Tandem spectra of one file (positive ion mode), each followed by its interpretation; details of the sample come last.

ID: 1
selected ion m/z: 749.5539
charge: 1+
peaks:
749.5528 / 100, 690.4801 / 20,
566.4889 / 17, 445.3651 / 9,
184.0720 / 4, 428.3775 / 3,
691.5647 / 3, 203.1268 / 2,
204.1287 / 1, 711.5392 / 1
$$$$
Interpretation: Likely formula C41H79N2O6P ([M+Na]+, ion C41H79N2NaO6P+). Likely class: Sphingolipids. Estimated probability 0.95. Eluted at 5.6 min.
Fragment ions: m/z 690.4801 C38H70NNaO6P+ loss of C3H9N | m/z 749.5528 C41H79N2NaO6P+ (precursor)

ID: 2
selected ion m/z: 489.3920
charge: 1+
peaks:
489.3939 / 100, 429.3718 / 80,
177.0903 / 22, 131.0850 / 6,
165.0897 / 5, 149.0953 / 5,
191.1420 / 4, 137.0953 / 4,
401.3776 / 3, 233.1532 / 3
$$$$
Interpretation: Composition C31H53O4+; not identified further. Estimated probability 0.98. Eluted at 5.8 min.
Fragment ions: m/z 131.0850 C10H11+ | m/z 137.0953 C9H13O+ | m/z 149.0953 C10H13O+ | m/z 165.0897 C10H13O2+ | m/z 177.0903 C11H13O2+ | m/z 191.1420 C13H19O+ | m/z 233.1532 C15H21O2+ | m/z 401.3776 C28H49O+ loss of C3H4O3 | m/z 429.3718 C29H49O2+ loss of C2H4O2 | m/z 489.3939 C31H53O4+ (precursor)

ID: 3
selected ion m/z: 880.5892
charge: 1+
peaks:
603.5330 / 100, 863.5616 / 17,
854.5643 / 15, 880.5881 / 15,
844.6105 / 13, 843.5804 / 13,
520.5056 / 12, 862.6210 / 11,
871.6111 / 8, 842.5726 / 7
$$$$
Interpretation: [M+NH4]+ of PI 36:2, C45H83O13P (rule-based lipid annotation). Sum composition; the individual chains are not resolved. Eluted at 5.8 min.
Fragment ions: m/z 520.5056 C34H66NO2+ | m/z 603.5330 C39H71O4+ | m/z 842.5726 C42H85NO13P+ loss of C3H2 | m/z 863.5616 C45H84O13P+ loss of NH3 | m/z 880.5881 C45H87NO13P+ (precursor)

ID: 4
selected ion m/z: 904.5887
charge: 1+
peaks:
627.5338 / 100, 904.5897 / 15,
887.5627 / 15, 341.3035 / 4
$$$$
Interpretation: Likely formula C47H83O13P ([M+NH4]+, ion C47H87NO13P+). Likely class: Glycerophospholipids. Estimated probability 0.99. Eluted at 5.9 min.
Fragment ions: m/z 341.3035 C21H41O3+ | m/z 627.5338 C41H71O4+ | m/z 887.5627 C47H84O13P+ loss of NH3 | m/z 904.5897 C47H87NO13P+ (precursor)

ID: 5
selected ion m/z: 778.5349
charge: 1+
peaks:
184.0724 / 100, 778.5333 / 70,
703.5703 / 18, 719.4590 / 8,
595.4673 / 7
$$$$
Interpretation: Lipid PC 36:6 (C44H76NO8P, [M+H]+); chains and positions are not fixed. Estimated probability 0.95. Eluted at 5.9 min.
Fragment ions: m/z 184.0724 C5H15NO4P+ | m/z 719.4590 C41H68O8P+ loss of C3H9N | m/z 778.5333 C44H77NO8P+ (precursor)

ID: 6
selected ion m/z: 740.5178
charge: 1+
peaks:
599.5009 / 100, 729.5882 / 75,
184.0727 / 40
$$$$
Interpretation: Composition C41H75NO8P+; not identified further. Likely class: Glycerophospholipids. Estimated probability 0.95. Eluted at 6.2 min.
Fragment ions: m/z 184.0727 C5H15NO4P+ | m/z 599.5009 C39H67O4+

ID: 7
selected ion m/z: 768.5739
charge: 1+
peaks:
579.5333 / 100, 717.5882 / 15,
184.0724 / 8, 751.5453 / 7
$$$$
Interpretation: PG 34:0, C40H79O10P, [M+NH4]+; phosphatidylglycerol (or its isomer BMP) by its class-specific fragments. Eluted at 6.2 min.
Fragment ions: m/z 579.5333 C37H71O4+ | m/z 751.5453 C40H80O10P+ loss of NH3

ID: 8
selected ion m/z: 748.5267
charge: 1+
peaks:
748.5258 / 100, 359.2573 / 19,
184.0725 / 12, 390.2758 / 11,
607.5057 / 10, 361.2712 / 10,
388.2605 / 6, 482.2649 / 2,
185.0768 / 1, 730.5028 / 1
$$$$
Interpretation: Composition C43H75NO7P+; not identified further. Likely class: Glycerophospholipids. Estimated probability 1.00. Eluted at 6.4 min.
Fragment ions: m/z 184.0725 C5H15NO4P+ | m/z 359.2573 C23H35O3+ | m/z 361.2712 C23H37O3+ | m/z 482.2649 C25H41NO6P+ | m/z 748.5258 C43H75NO7P+ (precursor)

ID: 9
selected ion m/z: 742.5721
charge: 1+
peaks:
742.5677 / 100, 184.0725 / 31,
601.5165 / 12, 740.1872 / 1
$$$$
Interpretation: [M+H]+ of PC O-34:3, C42H80NO7P (rule-based lipid annotation). Eluted at 6.7 min.
Fragment ions: m/z 184.0725 C5H15NO4P+ | m/z 601.5165 C39H69O4+ | m/z 742.5677 C42H81NO7P+ (precursor)

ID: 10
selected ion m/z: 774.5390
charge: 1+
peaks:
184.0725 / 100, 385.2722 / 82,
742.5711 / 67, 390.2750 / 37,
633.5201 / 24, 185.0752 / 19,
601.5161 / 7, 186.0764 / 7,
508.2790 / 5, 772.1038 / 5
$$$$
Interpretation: Composition C45H77NO7P+; not identified further. Likely class: Glycerophospholipids. Estimated probability 0.99. Eluted at 6.7 min.
Fragment ions: m/z 184.0725 C5H15NO4P+ | m/z 390.2750 C20H41NO4P+ | m/z 508.2790 C27H43NO6P+ | m/z 601.5161 C39H69O4+

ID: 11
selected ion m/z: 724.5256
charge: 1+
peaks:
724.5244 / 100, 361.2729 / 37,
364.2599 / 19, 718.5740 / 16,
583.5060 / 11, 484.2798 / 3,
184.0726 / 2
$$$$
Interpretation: Composition C41H75NO7P+; not identified further. Likely class: Glycerophospholipids. Estimated probability 1.00. Eluted at 6.8 min.
Fragment ions: m/z 184.0726 C5H15NO4P+ | m/z 361.2729 C23H37O3+ | m/z 364.2599 C18H39NO4P+ | m/z 484.2798 C25H43NO6P+ | m/z 583.5060 C39H67O3+ | m/z 724.5244 C41H75NO7P+ (precursor)

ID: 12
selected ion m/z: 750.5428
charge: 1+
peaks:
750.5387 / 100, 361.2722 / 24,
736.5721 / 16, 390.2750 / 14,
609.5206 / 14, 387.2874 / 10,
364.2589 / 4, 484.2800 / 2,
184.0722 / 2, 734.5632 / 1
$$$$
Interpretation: Composition C43H77NO7P+; not identified further. Likely class: Glycerophospholipids. Estimated probability 0.99. Eluted at 6.8 min.
Fragment ions: m/z 184.0722 C5H15NO4P+ | m/z 361.2722 C23H37O3+ | m/z 364.2589 C18H39NO4P+ | m/z 387.2874 C25H39O3+ | m/z 390.2750 C20H41NO4P+ | m/z 484.2800 C25H43NO6P+ | m/z 750.5387 C43H77NO7P+ (precursor)

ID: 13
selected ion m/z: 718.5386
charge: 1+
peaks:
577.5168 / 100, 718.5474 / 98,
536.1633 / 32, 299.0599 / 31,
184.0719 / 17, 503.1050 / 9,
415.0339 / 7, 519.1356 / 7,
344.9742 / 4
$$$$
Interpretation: Formula only (level 4): ion C39H77NO8P+; adduct uncertain. Eluted at 6.9 min.
Fragment ions: m/z 184.0719 C5H15NO4P+ | m/z 577.5168 C37H69O4+

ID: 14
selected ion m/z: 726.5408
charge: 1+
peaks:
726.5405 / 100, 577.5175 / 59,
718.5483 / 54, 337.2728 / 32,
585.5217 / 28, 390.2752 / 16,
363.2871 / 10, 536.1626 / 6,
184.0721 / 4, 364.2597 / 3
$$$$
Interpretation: Composition C41H77NO7P+; not identified further. Likely class: Glycerophospholipids. Estimated probability 0.99. Eluted at 6.9 min.
Fragment ions: m/z 184.0721 C5H15NO4P+ | m/z 337.2728 C21H37O3+ | m/z 363.2871 C23H39O3+ | m/z 364.2597 C18H39NO4P+ | m/z 390.2752 C20H41NO4P+ | m/z 577.5175 C37H69O4+ | m/z 585.5217 C39H69O3+ | m/z 726.5405 C41H77NO7P+ (precursor)

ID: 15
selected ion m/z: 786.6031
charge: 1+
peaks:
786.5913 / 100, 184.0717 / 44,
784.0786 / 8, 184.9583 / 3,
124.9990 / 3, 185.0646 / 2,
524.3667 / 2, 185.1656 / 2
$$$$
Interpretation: Composition C44H85NO8P+; not identified further. Likely class: Glycerophospholipids. Estimated probability 0.99. Eluted at 7.0 min.
Fragment ions: m/z 124.9990 C2H6O4P+ | m/z 184.0717 C9H12O4+• | m/z 524.3667 C26H55NO7P+ | m/z 786.5913 C44H85NO8P+ (precursor)

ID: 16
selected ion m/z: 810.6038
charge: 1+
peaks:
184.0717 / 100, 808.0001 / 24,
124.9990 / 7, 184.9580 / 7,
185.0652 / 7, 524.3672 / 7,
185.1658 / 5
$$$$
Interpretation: Composition C46H85NO8P+; not identified further. Likely class: Glycerophospholipids. Estimated probability 0.99. Eluted at 7.0 min.
Fragment ions: m/z 124.9990 C2H6O4P+ | m/z 184.0717 C9H12O4+• | m/z 524.3672 C26H55NO7P+

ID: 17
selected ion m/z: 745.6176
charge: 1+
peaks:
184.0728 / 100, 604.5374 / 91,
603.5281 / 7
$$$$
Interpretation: sphingomyelin; SM 37:1;O2; C42H85N2O6P; [M+H]+. Only the total of carbons and double bonds is known. Eluted at 7.0 min.
Fragment ions: m/z 184.0728 C5H15NO4P+

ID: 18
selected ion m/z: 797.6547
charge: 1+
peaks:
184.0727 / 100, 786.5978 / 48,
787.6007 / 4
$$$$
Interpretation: Composition C46H90N2O6P+; not identified further. Likely class: Sphingolipids. Estimated probability 0.97. Eluted at 7.2 min.
Fragment ions: m/z 184.0727 C5H15NO4P+

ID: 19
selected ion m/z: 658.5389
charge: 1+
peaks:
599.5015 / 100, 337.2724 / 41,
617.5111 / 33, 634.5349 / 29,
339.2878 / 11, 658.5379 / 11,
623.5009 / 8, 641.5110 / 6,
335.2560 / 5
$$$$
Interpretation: Tentative composition C41H72NO5+. Eluted at 7.4 min.
Fragment ions: m/z 335.2560 C21H35O3+ | m/z 337.2724 C21H37O3+ | m/z 339.2878 C21H39O3+ | m/z 599.5015 C39H67O4+ loss of C2H5NO | m/z 617.5111 C39H69O5+ loss of C2H3N | m/z 623.5009 C41H67O4+ loss of H2O + NH3 | m/z 641.5110 C41H69O5+ loss of NH3 | m/z 658.5379 C41H72NO5+ (precursor)

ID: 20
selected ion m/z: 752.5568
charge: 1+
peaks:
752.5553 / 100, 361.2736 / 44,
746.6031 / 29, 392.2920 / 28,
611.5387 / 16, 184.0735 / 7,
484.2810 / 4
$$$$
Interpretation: Composition C43H79NO7P+; not identified further. Likely class: Glycerophospholipids. Estimated probability 0.99. Eluted at 7.4 min.
Fragment ions: m/z 184.0735 C5H15NO4P+ | m/z 361.2736 C23H37O3+ | m/z 484.2810 C25H43NO6P+ | m/z 611.5387 C41H71O3+ | m/z 752.5553 C43H79NO7P+ (precursor)

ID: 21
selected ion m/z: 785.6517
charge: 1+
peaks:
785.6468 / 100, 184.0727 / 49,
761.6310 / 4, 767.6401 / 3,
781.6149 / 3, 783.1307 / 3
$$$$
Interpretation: Lipid: SM 40:2;O2 (C45H89N2O6P, [M+H]+). Only the total of carbons and double bonds is known. Eluted at 7.4 min.
Fragment ions: m/z 184.0727 C5H15NO4P+ | m/z 767.6401 C45H88N2O5P+ loss of H2O | m/z 785.6468 C45H90N2O6P+ (precursor)

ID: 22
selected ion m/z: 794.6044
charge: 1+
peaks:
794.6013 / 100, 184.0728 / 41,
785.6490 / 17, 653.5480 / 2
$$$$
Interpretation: [M+H]+ of PC O-38:5, C46H84NO7P (rule-based lipid annotation). Only the total of carbons and double bonds is known. Eluted at 7.4 min.
Fragment ions: m/z 184.0728 C5H15NO4P+ | m/z 794.6013 C46H85NO7P+ (precursor)

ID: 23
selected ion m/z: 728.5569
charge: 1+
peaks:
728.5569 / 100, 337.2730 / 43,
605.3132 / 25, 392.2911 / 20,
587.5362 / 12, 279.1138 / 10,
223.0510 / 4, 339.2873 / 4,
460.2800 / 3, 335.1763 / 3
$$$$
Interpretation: Likely formula C41H78NO7P ([M+H]+, ion C41H79NO7P+). Likely class: Glycerophospholipids. Estimated probability 0.94. Eluted at 7.4 min.
Fragment ions: m/z 223.0510 C11H12O3P+ | m/z 279.1138 C15H20O3P+ | m/z 335.1763 C19H28O3P+ | m/z 337.2730 C21H37O3+ | m/z 339.2873 C21H39O3+ | m/z 392.2911 C20H43NO4P+ | m/z 460.2800 C23H43NO6P+ | m/z 587.5362 C39H71O3+ | m/z 728.5569 C41H79NO7P+ (precursor)

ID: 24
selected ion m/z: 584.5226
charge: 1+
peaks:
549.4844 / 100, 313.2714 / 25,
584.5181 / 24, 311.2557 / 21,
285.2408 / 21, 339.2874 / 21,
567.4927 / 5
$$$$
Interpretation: diacylglycerol; DG 32:1; C35H66O5; [M+NH4]+. Eluted at 7.5 min.
Fragment ions: m/z 285.2408 C17H33O3+ | m/z 311.2557 C19H35O3+ | m/z 313.2714 C19H37O3+ | m/z 339.2874 C21H39O3+ | m/z 549.4844 C35H65O4+ loss of H2O + NH3 | m/z 584.5181 C35H70NO5+ (precursor)

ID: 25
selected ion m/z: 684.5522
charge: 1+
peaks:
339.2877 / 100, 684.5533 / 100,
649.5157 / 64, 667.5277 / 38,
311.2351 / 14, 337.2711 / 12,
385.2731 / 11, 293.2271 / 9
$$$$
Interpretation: [M+NH4]+ of DG 18:1_22:6, C43H70O5 (rule-based lipid annotation). Eluted at 7.6 min.
Fragment ions: m/z 293.2271 C22H29+ | m/z 311.2351 C22H31O+ | m/z 337.2711 C21H37O3+ | m/z 339.2877 C21H39O3+ | m/z 385.2731 C25H37O3+ | m/z 649.5157 C43H69O4+ loss of H2O + NH3 | m/z 667.5277 C43H71O5+ loss of NH3 | m/z 684.5533 C43H74NO5+ (precursor)

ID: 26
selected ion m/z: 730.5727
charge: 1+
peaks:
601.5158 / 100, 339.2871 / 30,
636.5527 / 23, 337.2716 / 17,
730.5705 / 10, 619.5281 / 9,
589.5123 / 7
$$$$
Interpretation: Composition C41H81NO7P+; not identified further. Likely class: Glycerophospholipids. Estimated probability 0.99. Eluted at 7.9 min.
Fragment ions: m/z 337.2716 C21H37O3+ | m/z 339.2871 C21H39O3+ | m/z 601.5158 C39H69O4+ | m/z 730.5705 C41H81NO7P+ (precursor)

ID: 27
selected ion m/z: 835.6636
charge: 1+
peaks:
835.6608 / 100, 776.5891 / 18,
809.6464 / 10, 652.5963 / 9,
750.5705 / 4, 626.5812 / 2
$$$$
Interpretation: Likely formula C47H93N2O6P ([M+Na]+, ion C47H93N2NaO6P+). Likely class: Sphingolipids. Estimated probability 0.96. Eluted at 7.9 min.
Fragment ions: m/z 626.5812 C40H77NNaO2+ | m/z 776.5891 C44H84NNaO6P+ loss of C3H9N | m/z 835.6608 C47H93N2NaO6P+ (precursor)

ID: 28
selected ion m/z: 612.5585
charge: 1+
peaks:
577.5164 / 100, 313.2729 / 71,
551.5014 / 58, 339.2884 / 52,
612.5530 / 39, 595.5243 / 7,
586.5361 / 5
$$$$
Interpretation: Likely formula C37H70O5 ([M+NH4]+, ion C37H74NO5+). Likely class: Glycerolipids. Estimated probability 0.96. Eluted at 8.0 min.
Fragment ions: m/z 313.2729 C19H37O3+ | m/z 339.2884 C21H39O3+ | m/z 551.5014 C35H67O4+ loss of C2H7NO | m/z 577.5164 C37H69O4+ loss of H2O + NH3 | m/z 586.5361 C35H72NO5+ loss of C2H2 | m/z 612.5530 C37H74NO5+ (precursor)

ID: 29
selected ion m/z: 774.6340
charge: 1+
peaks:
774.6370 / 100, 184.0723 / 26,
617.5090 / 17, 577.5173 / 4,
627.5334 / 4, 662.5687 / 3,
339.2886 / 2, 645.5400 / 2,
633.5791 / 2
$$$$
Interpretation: [M+H]+ of PC O-36:1, C44H88NO7P (rule-based lipid annotation). Eluted at 8.0 min.
Fragment ions: m/z 184.0723 C5H15NO4P+ | m/z 339.2886 C21H39O3+ | m/z 577.5173 C37H69O4+ | m/z 627.5334 C41H71O4+ | m/z 633.5791 C41H77O4+ | m/z 774.6370 C44H89NO7P+ (precursor)

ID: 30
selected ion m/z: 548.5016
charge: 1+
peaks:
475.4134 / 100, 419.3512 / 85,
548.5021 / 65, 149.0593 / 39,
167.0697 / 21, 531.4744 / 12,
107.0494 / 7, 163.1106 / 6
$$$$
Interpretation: Composition C35H66NO3+; not identified further. Likely class: Fatty Acyls. Estimated probability 1.00. Eluted at 8.2 min.
Fragment ions: m/z 107.0494 C7H7O+ | m/z 149.0593 C9H9O2+ | m/z 163.1106 C11H15O+ | m/z 167.0697 C9H11O3+ | m/z 419.3512 C27H47O3+ | m/z 475.4134 C31H55O3+ loss of C4H11N | m/z 531.4744 C35H63O3+ loss of NH3 | m/z 548.5021 C35H66NO3+ (precursor)

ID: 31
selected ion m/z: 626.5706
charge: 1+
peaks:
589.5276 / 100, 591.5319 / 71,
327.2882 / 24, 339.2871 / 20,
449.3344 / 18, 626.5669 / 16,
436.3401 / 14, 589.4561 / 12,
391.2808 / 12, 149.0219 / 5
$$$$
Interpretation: Lipid: DG 17:0_18:1 (C38H72O5, [M+NH4]+). Eluted at 8.2 min.
Fragment ions: m/z 327.2882 C20H39O3+ | m/z 339.2871 C21H39O3+ | m/z 591.5319 C38H71O4+ loss of H2O + NH3 | m/z 626.5669 C38H76NO5+ (precursor)

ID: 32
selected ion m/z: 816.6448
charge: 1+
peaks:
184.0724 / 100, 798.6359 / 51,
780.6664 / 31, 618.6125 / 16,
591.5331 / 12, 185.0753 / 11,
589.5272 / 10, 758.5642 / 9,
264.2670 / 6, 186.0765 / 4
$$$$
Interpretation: Lipid: PC 38:1 (C46H90NO8P, [M+H]+). Sum composition; the individual chains are not resolved. Eluted at 8.2 min.
Fragment ions: m/z 184.0724 C5H15NO4P+ | m/z 264.2670 C18H34N+ | m/z 591.5331 C38H71O4+ | m/z 758.5642 C42H81NO8P+ loss of C4H10 | m/z 798.6359 C46H89NO7P+ loss of H2O

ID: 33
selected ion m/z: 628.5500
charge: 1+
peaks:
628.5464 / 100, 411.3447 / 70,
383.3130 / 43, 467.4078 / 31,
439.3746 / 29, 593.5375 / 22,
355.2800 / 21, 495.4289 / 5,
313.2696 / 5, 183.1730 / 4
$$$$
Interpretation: Composition C37H74NO6+; not identified further. Likely class: Glycerolipids. Estimated probability 1.00. Eluted at 8.3 min.
Fragment ions: m/z 183.1730 C12H23O+ | m/z 383.3130 C23H43O4+ | m/z 411.3447 C25H47O4+ | m/z 439.3746 C27H51O4+ | m/z 467.4078 C29H55O4+ | m/z 628.5464 C37H74NO6+ (precursor)

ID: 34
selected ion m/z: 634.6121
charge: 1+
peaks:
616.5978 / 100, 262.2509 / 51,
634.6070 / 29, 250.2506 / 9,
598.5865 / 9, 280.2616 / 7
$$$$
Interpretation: Composition C41H80NO3+; not identified further. Estimated probability 1.00. Eluted at 8.4 min.
Fragment ions: m/z 262.2509 C18H32N+ | m/z 280.2616 C18H34NO+ | m/z 616.5978 C41H78NO2+ loss of H2O | m/z 634.6070 C41H80NO3+ (precursor)

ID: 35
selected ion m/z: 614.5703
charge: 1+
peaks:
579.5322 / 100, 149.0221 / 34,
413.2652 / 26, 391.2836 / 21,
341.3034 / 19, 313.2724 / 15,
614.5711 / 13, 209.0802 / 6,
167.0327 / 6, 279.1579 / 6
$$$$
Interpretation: Tentative composition C37H76NO5+. Eluted at 8.5 min.
Fragment ions: m/z 313.2724 C19H37O3+ | m/z 341.3034 C21H41O3+ | m/z 579.5322 C37H71O4+ loss of H2O + NH3 | m/z 614.5711 C37H76NO5+ (precursor)

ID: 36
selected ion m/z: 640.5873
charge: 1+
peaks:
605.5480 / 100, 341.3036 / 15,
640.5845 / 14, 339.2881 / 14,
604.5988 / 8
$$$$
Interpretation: Likely formula C39H74O5 ([M+NH4]+, ion C39H78NO5+). Likely class: Glycerolipids. Estimated probability 0.99. Eluted at 8.5 min.
Fragment ions: m/z 339.2881 C21H39O3+ | m/z 341.3036 C21H41O3+ | m/z 605.5480 C39H73O4+ loss of H2O + NH3 | m/z 640.5845 C39H78NO5+ (precursor)

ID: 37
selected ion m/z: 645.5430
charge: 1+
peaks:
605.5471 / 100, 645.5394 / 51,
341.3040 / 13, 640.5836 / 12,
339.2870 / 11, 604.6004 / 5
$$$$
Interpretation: Likely formula C39H74O5 ([M+Na]+, ion C39H74NaO5+). Likely class: Glycerolipids. Estimated probability 0.99. Eluted at 8.5 min.
Fragment ions: m/z 341.3040 C21H41O3+ | m/z 645.5394 C39H74NaO5+ (precursor)

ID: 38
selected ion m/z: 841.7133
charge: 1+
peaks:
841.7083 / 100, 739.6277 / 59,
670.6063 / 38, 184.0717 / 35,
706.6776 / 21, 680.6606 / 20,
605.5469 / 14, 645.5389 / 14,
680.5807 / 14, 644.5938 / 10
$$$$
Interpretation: sphingomyelin; SM 44:2;O2; C49H97N2O6P; [M+H]+. Sum composition; the individual chains are not resolved. Eluted at 8.5 min.
Fragment ions: m/z 644.5938 C42H78NO3+ | m/z 841.7083 C49H98N2O6P+ (precursor)

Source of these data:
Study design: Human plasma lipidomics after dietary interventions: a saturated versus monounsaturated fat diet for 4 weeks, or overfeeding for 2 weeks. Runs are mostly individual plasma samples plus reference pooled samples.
Sample: run type: pooled QC
Project: Metabolomics Workbench ST000668 - GNPS - Diet manipulation on the lipidome
Repository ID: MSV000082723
